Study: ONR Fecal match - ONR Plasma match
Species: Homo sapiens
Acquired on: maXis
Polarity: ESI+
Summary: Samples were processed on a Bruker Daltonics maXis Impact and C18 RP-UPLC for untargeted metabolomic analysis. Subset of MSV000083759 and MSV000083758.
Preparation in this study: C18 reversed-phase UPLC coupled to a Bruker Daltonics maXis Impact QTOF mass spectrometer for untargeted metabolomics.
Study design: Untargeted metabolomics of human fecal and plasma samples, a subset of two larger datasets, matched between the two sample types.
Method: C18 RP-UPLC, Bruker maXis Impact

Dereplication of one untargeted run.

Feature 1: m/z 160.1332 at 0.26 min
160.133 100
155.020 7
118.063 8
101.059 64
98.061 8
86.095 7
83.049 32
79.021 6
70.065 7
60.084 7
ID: Ion formula C8H18NO2+; adduct and structure open. Estimated probability 0.99.
Peaks:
  m/z 160.133 C8H18NO2+ (precursor)
  m/z 101.059 C5H9O2+ (C3H9N lost)
  m/z 98.061 C5H8NO+ (C3H10O lost)
  m/z 86.095 C5H12N+ (C3H6O2 lost)
  m/z 83.049 C5H7O+ (C3H11NO lost)
  m/z 70.065 C4H8N+ (C4H10O2 lost)

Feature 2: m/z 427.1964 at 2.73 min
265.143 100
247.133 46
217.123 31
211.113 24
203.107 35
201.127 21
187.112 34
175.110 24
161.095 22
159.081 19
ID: Likely formula C21H30O9 ([M+H]+, ion C21H31O9+). Estimated probability 0.93.
Peaks:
  m/z 265.143 C15H21O4+ (C6H10O5 lost)
  m/z 247.133 C15H19O3+ (C6H12O6 lost)
  m/z 217.123 C14H17O2+
  m/z 211.113 C15H15O+
  m/z 203.107 C13H15O2+
  m/z 201.127 C14H17O+
  m/z 187.112 C13H15O+
  m/z 161.095 C11H13O+
  m/z 159.081 C11H11O+

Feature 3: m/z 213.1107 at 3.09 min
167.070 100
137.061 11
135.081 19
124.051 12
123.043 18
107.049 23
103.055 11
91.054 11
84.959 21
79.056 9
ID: Likely formula C11H16O4 ([M+H]+, ion C11H17O4+). Class: Phenols. Estimated probability 0.98.
Peaks:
  m/z 167.070 C9H11O3+ (C2H6O lost)
  m/z 137.061 C8H9O2+ (C3H8O2 lost)
  m/z 135.081 C9H11O+ (C2H6O3 lost)
  m/z 123.043 C7H7O2+ (C4H10O2 lost)
  m/z 107.049 C7H7O+ (C4H10O3 lost)
  m/z 103.055 C8H7+ (C3H10O4 lost)
  m/z 91.054 C7H7+ (C4H10O4 lost)
  m/z 79.056 C6H7+ (C5H10O4 lost)

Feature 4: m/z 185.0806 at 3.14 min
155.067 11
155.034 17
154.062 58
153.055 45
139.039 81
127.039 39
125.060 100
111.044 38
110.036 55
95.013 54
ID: Likely formula C9H12O4 ([M+H]+, ion C9H13O4+). Estimated probability 0.99.
Peaks:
  m/z 155.034 C7H7O4+ (C2H6 lost)
  m/z 153.055 C8H9O3+ (CH4O lost)
  m/z 139.039 C7H7O3+ (C2H6O lost)
  m/z 127.039 C6H7O3+ (C3H6O lost)
  m/z 125.060 C7H9O2+ (C2H4O2 lost)
  m/z 111.044 C6H7O2+ (C3H6O2 lost)
  m/z 95.013 C5H3O2+ (C4H10O2 lost)
Ranked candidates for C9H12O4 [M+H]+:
  3,4,5-Trimethoxyphenol, COc1cc(O)cc(OC)c1OC (0.38)
  2,4,5-trimethoxyphenol, COc1cc(OC)c(OC)cc1O (0.06)
  2,3,5-trimethoxyphenol, COc1cc(O)c(OC)c(OC)c1 (0.06)
  other (0.50)

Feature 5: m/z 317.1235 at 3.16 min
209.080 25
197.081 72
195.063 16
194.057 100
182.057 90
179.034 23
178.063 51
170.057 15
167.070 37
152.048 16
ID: Likely formula C14H20O8 ([M+H]+, ion C14H21O8+). Estimated probability 0.94.
Peaks:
  m/z 209.080 C11H13O4+ (C3H8O4 lost)
  m/z 197.081 C10H13O4+ (C4H8O4 lost)
  m/z 167.070 C9H11O3+ (C5H10O5 lost)

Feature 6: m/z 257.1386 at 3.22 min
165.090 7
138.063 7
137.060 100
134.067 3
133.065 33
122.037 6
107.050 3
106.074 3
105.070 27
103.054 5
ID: Likely formula C13H20O5 ([M+H]+, ion C13H21O5+). Estimated probability 0.98.
Peaks:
  m/z 165.090 C10H13O2+ (C3H8O3 lost)
  m/z 137.060 C8H9O2+ (C5H12O3 lost)
  m/z 133.065 C9H9O+ (C4H12O4 lost)
  m/z 105.070 C8H9+ (C5H12O5 lost)
  m/z 103.054 C8H7+ (C5H14O5 lost)
Ranked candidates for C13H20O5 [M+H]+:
  2-[4-(3-Hydroxypropyl)-2-methoxyphenoxy]-1,3-propanediol, COc1cc(CCCO)ccc1OC(CO)CO (0.50)
  other (0.50)

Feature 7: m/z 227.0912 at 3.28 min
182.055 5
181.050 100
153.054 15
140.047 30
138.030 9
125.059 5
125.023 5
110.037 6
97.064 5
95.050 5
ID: Likely formula C11H14O5 ([M+H]+, ion C11H15O5+). Class: Organooxygen compounds. Estimated probability 0.96.
Peaks:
  m/z 181.050 C9H9O4+ (C2H6O lost)
  m/z 153.054 C8H9O3+ (C3H6O2 lost)
  m/z 125.059 C7H9O2+ (C4H6O3 lost)
  m/z 125.023 C6H5O3+ (C5H10O2 lost)
  m/z 97.064 C6H9O+ (C5H6O4 lost)
  m/z 95.050 C6H7O+ (C5H8O4 lost)
Ranked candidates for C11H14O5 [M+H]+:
  COc1cc(C(=O)CCO)cc(OC)c1O (0.49)
  3-hydroxy-1-(3-hydroxy-4,5-dimethoxyphenyl)propan-1-one, COc1cc(C(=O)CCO)cc(O)c1OC (0.04)
  other (0.47)

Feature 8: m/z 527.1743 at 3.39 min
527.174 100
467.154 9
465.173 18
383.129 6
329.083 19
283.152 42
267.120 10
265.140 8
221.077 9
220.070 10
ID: Likely formula C22H32O13 ([M+Na]+, ion C22H32NaO13+). Estimated probability 0.91.
Peaks:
  m/z 527.174 C22H32NaO13+ (precursor)
  m/z 467.154 C20H28NaO11+ (C2H4O2 lost)
  m/z 465.173 C21H30NaO10+ (CH2O3 lost)
  m/z 383.129 C16H24NaO9+ (C6H8O4 lost)
  m/z 329.083 C12H18NaO9+ (C10H14O4 lost)
  m/z 265.140 C13H22NaO4+
  m/z 221.077 C10H14NaO4+
Ranked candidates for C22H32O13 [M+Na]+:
  COc1cc(CC(O)CO)ccc1OC1OC(COC(=O)CC(C)(O)CC(=O)O)C(O)C(O)C1O (in silico) (0.16)
  other (0.84)

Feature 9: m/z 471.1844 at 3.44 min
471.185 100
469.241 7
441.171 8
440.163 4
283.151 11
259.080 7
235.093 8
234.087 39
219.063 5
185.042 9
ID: Likely formula C20H32O11 ([M+Na]+, ion C20H32NaO11+). Estimated probability 0.95.
Peaks:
  m/z 471.185 C20H32NaO11+ (precursor)
  m/z 441.171 C19H30NaO10+ (CH2O lost)
  m/z 283.151 C13H24NaO5+ (C7H8O6 lost)
  m/z 219.063 C10H12NaO4+
  m/z 185.042 C6H10NaO5+
Ranked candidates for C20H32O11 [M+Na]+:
  COc1cc(CCCO)cc(OC)c1OC(CO)COC1OC(CO)C(O)C(O)C1O (in silico) (0.16)
  COc1cc(OC(CO)COC2OC(CO)C(O)C(O)C2O)c(OC)cc1CCCO (0.08)
  other (0.76)

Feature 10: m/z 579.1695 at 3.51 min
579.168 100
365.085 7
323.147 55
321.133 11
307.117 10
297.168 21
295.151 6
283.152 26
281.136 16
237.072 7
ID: Likely formula C25H32O14 ([M+Na]+, ion C25H32NaO14+). Class: Tannins. Estimated probability 0.93.
Ranked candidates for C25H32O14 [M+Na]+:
  COc1cc(C(O)C(O)CO)ccc1OC1OC(COC(=O)c2cc(OC)c(O)c(OC)c2)C(O)C(O)C1O (in silico) (0.18)
  other (0.82)

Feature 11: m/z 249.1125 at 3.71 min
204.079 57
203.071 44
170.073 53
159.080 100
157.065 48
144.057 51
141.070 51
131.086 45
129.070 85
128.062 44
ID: Ion formula C14H17O4+; adduct and structure open. Estimated probability 1.00.
Peaks:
  m/z 203.071 C12H11O3+ (C2H6O lost)
  m/z 159.080 C11H11O+ (C3H6O3 lost)
  m/z 157.065 C11H9O+ (C3H8O3 lost)
  m/z 141.070 C11H9+ (C3H8O4 lost)
  m/z 131.086 C10H11+ (C4H6O4 lost)
  m/z 129.070 C10H9+ (C4H8O4 lost)

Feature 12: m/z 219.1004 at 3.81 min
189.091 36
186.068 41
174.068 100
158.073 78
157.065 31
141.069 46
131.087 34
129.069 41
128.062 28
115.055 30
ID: Ion formula C13H15O3+; adduct and structure open. Estimated probability 1.00.
Peaks:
  m/z 189.091 C12H13O2+ (CH2O lost)
  m/z 157.065 C11H9O+ (C2H6O2 lost)
  m/z 141.069 C11H9+ (C2H6O3 lost)
  m/z 131.087 C10H11+ (C3H4O3 lost)
  m/z 129.069 C10H9+ (C3H6O3 lost)
  m/z 115.055 C9H7+ (C4H8O3 lost)
Ranked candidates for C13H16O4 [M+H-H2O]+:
  COc1cc(C2OCC3COCC32)ccc1O (0.23)
  COc1ccc(C2OCC3COCC32)cc1O (0.09)
  COc1cc(C23COCC2COC3)ccc1O (0.04)
  other (0.64)

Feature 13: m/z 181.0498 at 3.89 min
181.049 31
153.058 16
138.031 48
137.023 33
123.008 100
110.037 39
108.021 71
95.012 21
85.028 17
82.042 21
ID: Ion formula C9H9O4+; adduct and structure open. Class: Benzene and substituted derivatives. Estimated probability 1.00.
Peaks:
  m/z 181.049 C9H9O4+ (precursor)
  m/z 137.023 C7H5O3+ (C2H4O lost)
  m/z 95.012 C5H3O2+ (C4H6O2 lost)
  m/z 85.028 C4H5O2+ (C5H4O2 lost)

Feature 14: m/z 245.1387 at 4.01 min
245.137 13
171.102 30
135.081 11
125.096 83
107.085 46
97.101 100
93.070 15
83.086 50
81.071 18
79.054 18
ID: Ion formula C12H21O5+; adduct and structure open. Estimated probability 0.99.
Peaks:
  m/z 245.137 C12H21O5+ (precursor)
  m/z 171.102 C9H15O3+ (C3H6O2 lost)
  m/z 135.081 C9H11O+ (C3H10O4 lost)
  m/z 125.096 C8H13O+ (C4H8O4 lost)
  m/z 107.085 C8H11+ (C4H10O5 lost)
  m/z 97.101 C7H13+ (C5H8O5 lost)
  m/z 93.070 C7H9+ (C5H12O5 lost)
  m/z 83.086 C6H11+ (C6H10O5 lost)
  m/z 81.071 C6H9+ (C6H12O5 lost)
  m/z 79.054 C6H7+ (C6H14O5 lost)

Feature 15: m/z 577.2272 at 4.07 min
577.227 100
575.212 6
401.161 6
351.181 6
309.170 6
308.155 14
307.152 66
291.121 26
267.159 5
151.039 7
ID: Likely formula C27H38O12 ([M+Na]+, ion C27H38NaO12+). Estimated probability 0.92.
Peaks:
  m/z 577.227 C27H38NaO12+ (precursor)
  m/z 151.039 C8H7O3+
Ranked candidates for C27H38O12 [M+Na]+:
  Ssioriside, COc1cc(CC(CO)C(COC2OCC(O)C(O)C2O)Cc2cc(OC)c(O)c(OC)c2)cc(OC)c1O (0.16)
  other (0.84)

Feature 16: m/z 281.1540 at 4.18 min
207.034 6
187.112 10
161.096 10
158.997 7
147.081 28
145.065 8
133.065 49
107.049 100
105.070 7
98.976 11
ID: Ion formula C19H21O2+; adduct and structure open. Estimated probability 0.99.
Peaks:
  m/z 187.112 C13H15O+ (C6H6O lost)
  m/z 161.096 C11H13O+ (C8H8O lost)
  m/z 147.081 C10H11O+ (C9H10O lost)
  m/z 145.065 C10H9O+ (C9H12O lost)
  m/z 133.065 C9H9O+ (C10H12O lost)
  m/z 107.049 C7H7O+ (C12H14O lost)
  m/z 105.070 C8H9+ (C11H12O2 lost)
Ranked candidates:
  4-[7-(4-hydroxyphenyl)hepta-1,6-dienyl]phenol, Oc1ccc(C=CCCCC=Cc2ccc(O)cc2)cc1 as [M+H]+ (0.07)
  1,7-bis(4-hydroxyphenyl)-(6E)-6-hepten-3-ol, Oc1ccc(C=CCCC(O)CCc2ccc(O)cc2)cc1 as [M+H-H2O]+ (0.05)
  other (0.88)

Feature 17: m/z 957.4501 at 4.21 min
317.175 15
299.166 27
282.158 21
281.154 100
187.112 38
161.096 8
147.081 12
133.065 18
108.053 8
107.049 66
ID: Ion formula C50H69O18+; adduct and structure open. Estimated probability 0.93.
Peaks:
  m/z 317.175 C19H25O4+
  m/z 299.166 C19H23O3+
  m/z 281.154 C19H21O2+
  m/z 187.112 C13H15O+
  m/z 161.096 C11H13O+
  m/z 147.081 C10H11O+
  m/z 133.065 C9H9O+
  m/z 107.049 C7H7O+
Ranked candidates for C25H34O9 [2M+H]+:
  OCC1OC(OC(CCc2ccc(O)cc2)CC(O)CCc2ccc(O)cc2)C(O)C(O)C1O (0.30)
  other (0.70)

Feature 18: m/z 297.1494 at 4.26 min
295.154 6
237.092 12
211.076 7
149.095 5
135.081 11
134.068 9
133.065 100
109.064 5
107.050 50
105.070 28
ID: Ion formula C19H21O3+; adduct and structure open. Class: Diarylheptanoids. Estimated probability 0.95.
Peaks:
  m/z 237.092 C16H13O2+ (C3H8O lost)
  m/z 211.076 C14H11O2+ (C5H10O lost)
  m/z 149.095 C10H13O+ (C9H8O2 lost)
  m/z 135.081 C9H11O+ (C10H10O2 lost)
  m/z 133.065 C9H9O+ (C10H12O2 lost)
  m/z 109.064 C7H9O+ (C12H12O2 lost)
  m/z 107.050 C7H7O+ (C12H14O2 lost)
  m/z 105.070 C8H9+ (C11H12O3 lost)

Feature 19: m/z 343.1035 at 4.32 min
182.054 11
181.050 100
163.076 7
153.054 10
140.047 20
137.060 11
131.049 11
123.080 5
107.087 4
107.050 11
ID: Ion formula C15H19O9+; adduct and structure open. Estimated probability 0.98.
Peaks:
  m/z 181.050 C9H9O4+ (C6H10O5 lost)
  m/z 163.076 C10H11O2+ (C5H8O7 lost)
  m/z 153.054 C8H9O3+ (C7H10O6 lost)
  m/z 137.060 C8H9O2+
  m/z 131.049 C9H7O+
  m/z 123.080 C8H11O+
  m/z 107.087 C8H11+
  m/z 107.050 C7H7O+

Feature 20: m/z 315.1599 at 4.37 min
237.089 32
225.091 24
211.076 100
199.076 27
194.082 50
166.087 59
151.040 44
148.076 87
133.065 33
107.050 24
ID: Likely formula C19H22O4 ([M+H]+, ion C19H23O4+). Estimated probability 0.90.
Peaks:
  m/z 237.089 C16H13O2+ (C3H10O2 lost)
  m/z 225.091 C15H13O2+ (C4H10O2 lost)
  m/z 211.076 C14H11O2+ (C5H12O2 lost)
  m/z 199.076 C13H11O2+ (C6H12O2 lost)
  m/z 151.040 C8H7O3+ (C11H16O lost)
  m/z 133.065 C9H9O+ (C10H14O3 lost)
  m/z 107.050 C7H7O+

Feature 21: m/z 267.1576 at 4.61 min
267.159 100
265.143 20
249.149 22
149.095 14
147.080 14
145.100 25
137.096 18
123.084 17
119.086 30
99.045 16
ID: Ion formula C15H23O4+; adduct and structure open. Estimated probability 0.92.
Peaks:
  m/z 267.159 C15H23O4+ (precursor)
  m/z 249.149 C15H21O3+ (H2O lost)
  m/z 149.095 C10H13O+ (C5H10O3 lost)
  m/z 147.080 C10H11O+ (C5H12O3 lost)
  m/z 145.100 C11H13+ (C4H10O4 lost)
  m/z 137.096 C9H13O+ (C6H10O3 lost)
  m/z 119.086 C9H11+ (C6H12O4 lost)
  m/z 99.045 C5H7O2+ (C10H16O2 lost)
Ranked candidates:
  CC1=COC2OC3(C)CCC4C(C)CCC1C24OO3 as [M+H]+ (0.16)
  Dihydroartemisinin, CC1CCC2C(C)C(O)OC3OC4(C)CCC1C32OO4 as [M+H-H2O]+ (0.03)
  Sporol, CC12CCC3(CO1)C1(C2)OC2CC(CO)(O1)C3(C)C2 as [M+H]+ (0.03)
  other (0.78)

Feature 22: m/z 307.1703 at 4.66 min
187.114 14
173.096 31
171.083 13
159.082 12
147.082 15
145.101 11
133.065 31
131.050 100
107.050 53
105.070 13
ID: Ion formula C21H23O2+; adduct and structure open. Estimated probability 0.98.
Peaks:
  m/z 187.114 C13H15O+ (C8H8O lost)
  m/z 173.096 C12H13O+ (C9H10O lost)
  m/z 159.082 C11H11O+ (C10H12O lost)
  m/z 147.082 C10H11O+ (C11H12O lost)
  m/z 145.101 C11H13+ (C10H10O2 lost)
  m/z 133.065 C9H9O+ (C12H14O lost)
  m/z 131.050 C9H7O+ (C12H16O lost)
  m/z 107.050 C7H7O+
  m/z 105.070 C8H9+

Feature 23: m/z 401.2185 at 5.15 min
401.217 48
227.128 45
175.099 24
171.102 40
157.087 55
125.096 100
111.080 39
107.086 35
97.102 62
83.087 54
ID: Ion formula C20H33O8+; adduct and structure open. Estimated probability 0.96.
Peaks:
  m/z 401.217 C20H33O8+ (precursor)
  m/z 227.128 C12H19O4+ (C8H14O4 lost)
  m/z 171.102 C9H15O3+
  m/z 157.087 C8H13O3+
  m/z 125.096 C8H13O+
  m/z 111.080 C7H11O+
  m/z 107.086 C8H11+
  m/z 97.102 C7H13+
  m/z 83.087 C6H11+

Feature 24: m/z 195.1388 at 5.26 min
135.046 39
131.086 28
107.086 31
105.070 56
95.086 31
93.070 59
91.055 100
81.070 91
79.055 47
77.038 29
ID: Ion formula C12H19O2+; adduct and structure open. Estimated probability 1.00.
Peaks:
  m/z 131.086 C10H11+ (C2H8O2 lost)
  m/z 107.086 C8H11+ (C4H8O2 lost)
  m/z 105.070 C8H9+ (C4H10O2 lost)
  m/z 95.086 C7H11+ (C5H8O2 lost)
  m/z 93.070 C7H9+ (C5H10O2 lost)
  m/z 91.055 C7H7+ (C5H12O2 lost)
  m/z 81.070 C6H9+ (C6H10O2 lost)
  m/z 79.055 C6H7+ (C6H12O2 lost)
  m/z 77.038 C6H5+ (C6H14O2 lost)

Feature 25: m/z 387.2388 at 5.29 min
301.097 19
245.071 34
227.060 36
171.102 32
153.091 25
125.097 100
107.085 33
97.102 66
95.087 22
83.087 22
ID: Ion formula C20H35O7+; adduct and structure open. Estimated probability 0.94.
Peaks:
  m/z 171.102 C9H15O3+
  m/z 153.091 C9H13O2+
  m/z 125.097 C8H13O+
  m/z 107.085 C8H11+
  m/z 97.102 C7H13+
  m/z 95.087 C7H11+
  m/z 83.087 C6H11+

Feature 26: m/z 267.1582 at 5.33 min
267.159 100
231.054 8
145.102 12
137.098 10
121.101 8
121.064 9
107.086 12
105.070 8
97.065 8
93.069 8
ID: Ion formula C15H23O4+; adduct and structure open. Estimated probability 1.00.
Peaks:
  m/z 267.159 C15H23O4+ (precursor)
  m/z 145.102 C11H13+ (C4H10O4 lost)
  m/z 137.098 C9H13O+ (C6H10O3 lost)
  m/z 121.101 C9H13+ (C6H10O4 lost)
  m/z 121.064 C8H9O+ (C7H14O3 lost)
  m/z 107.086 C8H11+ (C7H12O4 lost)
  m/z 105.070 C8H9+ (C7H14O4 lost)
  m/z 97.065 C6H9O+ (C9H14O3 lost)
  m/z 93.069 C7H9+ (C8H14O4 lost)
Ranked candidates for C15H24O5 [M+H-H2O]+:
  Dihydroartemisinin, CC1CCC2C(C)C(O)OC3OC4(C)CCC1C32OO4 (0.14)
  other (0.86)

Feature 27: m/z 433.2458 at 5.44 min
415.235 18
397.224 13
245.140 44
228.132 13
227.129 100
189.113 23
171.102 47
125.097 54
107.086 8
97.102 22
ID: Ion formula probably C21H37O9+.
Peaks:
  m/z 415.235 C21H35O8+ (H2O lost)
  m/z 397.224 C21H33O7+ (2 H2O lost)
  m/z 245.140 C12H21O5+ (C9H16O4 lost)
  m/z 227.129 C12H19O4+
  m/z 189.113 C9H17O4+
  m/z 171.102 C9H15O3+
  m/z 125.097 C8H13O+
  m/z 107.086 C8H11+
  m/z 97.102 C7H13+

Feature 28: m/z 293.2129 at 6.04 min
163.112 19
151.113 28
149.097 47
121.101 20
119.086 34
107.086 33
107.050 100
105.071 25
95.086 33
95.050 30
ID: Ion formula C18H29O3+; adduct and structure open. Estimated probability 1.00.
Peaks:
  m/z 163.112 C11H15O+ (C7H14O2 lost)
  m/z 151.113 C10H15O+ (C8H14O2 lost)
  m/z 149.097 C10H13O+ (C8H16O2 lost)
  m/z 121.101 C9H13+ (C9H16O3 lost)
  m/z 119.086 C9H11+ (C9H18O3 lost)
  m/z 107.086 C8H11+ (C10H18O3 lost)
  m/z 107.050 C7H7O+ (C11H22O2 lost)
  m/z 105.071 C8H9+ (C10H20O3 lost)
  m/z 95.086 C7H11+ (C11H18O3 lost)
  m/z 95.050 C6H7O+ (C12H22O2 lost)

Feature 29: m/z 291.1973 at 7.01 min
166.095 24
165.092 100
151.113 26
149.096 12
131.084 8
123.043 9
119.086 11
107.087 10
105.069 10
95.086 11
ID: Ion formula C18H27O3+; adduct and structure open. Estimated probability 1.00.
Peaks:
  m/z 165.092 C10H13O2+ (C8H14O lost)
  m/z 151.113 C10H15O+ (C8H12O2 lost)
  m/z 149.096 C10H13O+ (C8H14O2 lost)
  m/z 131.084 C10H11+ (C8H16O3 lost)
  m/z 123.043 C7H7O2+ (C11H20O lost)
  m/z 119.086 C9H11+ (C9H16O3 lost)
  m/z 107.087 C8H11+ (C10H16O3 lost)
  m/z 105.069 C8H9+ (C10H18O3 lost)
  m/z 95.086 C7H11+ (C11H16O3 lost)

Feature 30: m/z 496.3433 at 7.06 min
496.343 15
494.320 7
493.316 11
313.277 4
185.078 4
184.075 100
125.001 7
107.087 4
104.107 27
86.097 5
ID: Ion formula C24H51NO7P+; adduct and structure open. Class: Glycerophospholipids. Estimated probability 0.99.
Peaks:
  m/z 496.343 C24H51NO7P+ (precursor)
  m/z 313.277 C19H37O3+ (C5H14NO4P lost)
  m/z 125.001 C2H6O4P+
  m/z 104.107 C5H14NO+
  m/z 86.097 C5H12N+

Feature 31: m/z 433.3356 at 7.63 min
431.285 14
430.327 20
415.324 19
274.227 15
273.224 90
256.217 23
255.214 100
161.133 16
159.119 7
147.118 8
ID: Likely formula C27H44O4 ([M+H]+, ion C27H45O4+). Estimated probability 0.96.
Peaks:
  m/z 415.324 C27H43O3+ (H2O lost)
  m/z 273.224 C19H29O+ (C8H16O3 lost)
  m/z 255.214 C19H27+ (C8H18O4 lost)
  m/z 161.133 C12H17+
  m/z 159.119 C12H15+
  m/z 147.118 C11H15+

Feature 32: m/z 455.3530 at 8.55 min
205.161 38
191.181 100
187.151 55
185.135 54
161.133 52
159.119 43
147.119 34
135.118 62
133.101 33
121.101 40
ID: Ion formula C30H47O3+; adduct and structure open. Estimated probability 1.00.
Peaks:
  m/z 205.161 C14H21O+
  m/z 191.181 C14H23+
  m/z 187.151 C14H19+
  m/z 161.133 C12H17+
  m/z 147.119 C11H15+
  m/z 135.118 C10H15+
  m/z 133.101 C10H13+
  m/z 121.101 C9H13+

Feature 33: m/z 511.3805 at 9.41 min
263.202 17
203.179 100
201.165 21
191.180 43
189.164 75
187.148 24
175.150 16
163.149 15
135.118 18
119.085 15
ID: Ion formula C33H51O4+; adduct and structure open. Class: Prenol lipids. Estimated probability 1.00.
Peaks:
  m/z 263.202 C17H27O2+
  m/z 203.179 C15H23+
  m/z 201.165 C15H21+
  m/z 191.180 C14H23+
  m/z 189.164 C14H21+
  m/z 187.148 C14H19+
  m/z 175.150 C13H19+
  m/z 163.149 C12H19+
  m/z 135.118 C10H15+
  m/z 119.085 C9H11+

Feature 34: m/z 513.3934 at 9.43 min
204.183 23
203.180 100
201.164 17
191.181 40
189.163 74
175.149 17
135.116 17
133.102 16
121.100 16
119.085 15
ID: Ion formula C33H53O4+; adduct and structure open. Class: Prenol lipids. Estimated probability 1.00.
Peaks:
  m/z 203.180 C15H23+
  m/z 201.164 C15H21+
  m/z 191.181 C14H23+
  m/z 189.163 C14H21+
  m/z 175.149 C13H19+
  m/z 135.116 C10H15+
  m/z 133.102 C10H13+
  m/z 119.085 C9H11+
